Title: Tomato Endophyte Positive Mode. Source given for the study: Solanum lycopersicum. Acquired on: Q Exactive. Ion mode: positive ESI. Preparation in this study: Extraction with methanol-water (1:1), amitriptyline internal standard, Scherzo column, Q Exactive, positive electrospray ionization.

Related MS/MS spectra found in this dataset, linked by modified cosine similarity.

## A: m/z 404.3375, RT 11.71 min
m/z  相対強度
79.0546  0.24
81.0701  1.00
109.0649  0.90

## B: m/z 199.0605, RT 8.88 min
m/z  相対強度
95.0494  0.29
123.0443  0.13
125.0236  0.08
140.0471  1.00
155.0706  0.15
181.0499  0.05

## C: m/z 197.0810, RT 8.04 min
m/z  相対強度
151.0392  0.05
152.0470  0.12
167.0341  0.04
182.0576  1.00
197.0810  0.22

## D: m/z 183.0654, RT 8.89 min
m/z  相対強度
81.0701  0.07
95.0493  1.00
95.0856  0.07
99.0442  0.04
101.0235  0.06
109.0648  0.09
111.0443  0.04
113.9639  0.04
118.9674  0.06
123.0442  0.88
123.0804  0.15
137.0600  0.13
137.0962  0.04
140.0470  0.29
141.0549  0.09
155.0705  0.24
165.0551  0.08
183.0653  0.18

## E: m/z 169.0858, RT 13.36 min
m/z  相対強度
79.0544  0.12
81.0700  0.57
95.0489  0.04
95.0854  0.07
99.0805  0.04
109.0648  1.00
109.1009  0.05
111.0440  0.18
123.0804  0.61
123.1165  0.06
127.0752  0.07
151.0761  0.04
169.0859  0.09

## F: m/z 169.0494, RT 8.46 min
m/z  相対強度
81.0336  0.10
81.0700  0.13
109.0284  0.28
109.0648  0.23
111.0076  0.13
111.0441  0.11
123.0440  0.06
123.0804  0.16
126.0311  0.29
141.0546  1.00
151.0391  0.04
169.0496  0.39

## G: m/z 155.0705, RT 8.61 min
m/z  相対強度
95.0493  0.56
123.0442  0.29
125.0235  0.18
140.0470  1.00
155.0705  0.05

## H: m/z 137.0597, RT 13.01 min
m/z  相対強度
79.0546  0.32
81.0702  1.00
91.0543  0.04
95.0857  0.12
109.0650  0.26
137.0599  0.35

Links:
D - E: 13.9797 (+O -H2)
D - G: 27.9950 (+CO)
D - F: 14.0161 (+CH2)
A - E: 235.2517 (+C13H33NO2)
B - G: 43.9900 (+CO2)
C - G: 42.0105 (+C2H2O)
A - H: 267.2777 (+C14H37NO3)

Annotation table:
D: Losses: CO (carbon monoxide) to 155.0705. Level 3: C9H10O4 | [M+H]+ | Syringaldehyde or isomer | COc1cc(C=O)cc(OC)c1O. Compound class: Benzenoids / Phenols.
E: Likely formula C9H12O3 ([M+H]+, ion C9H13O3+).
G: Main product ions: 125.0235 C6H5O3+, 123.0442 C7H7O2+, 95.0493 C6H7O+. Level 3: related to the [M+H]+ ion of Syringic acid, COc1cc(C(=O)O)cc(OC)c1O, with -CO2 (-43.9898 Da). Ion C8H11O3+, neutral C8H10O3. The link is tentative.
F: The ion is C8H9O4+. Class: Organooxygen compounds.
A: C22H46NO5+ fits the precursor and fragments; [M+NH4]+ of C22H42O5. Structure not assigned.
B: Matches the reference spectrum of Syringic acid. Formula C9H10O5, ion [M+H]+, structure COc1cc(C(=O)O)cc(OC)c1O. Class: Benzenoids / Benzene and substituted derivatives.
C: The ion is C10H13O4+.
H: Fragment formulas: 109.0650 C7H9O+, 91.0543 C7H7+, 81.0702 C6H9+, 79.0546 C6H7+. The ion is C8H9O2+. (p = 1.00)
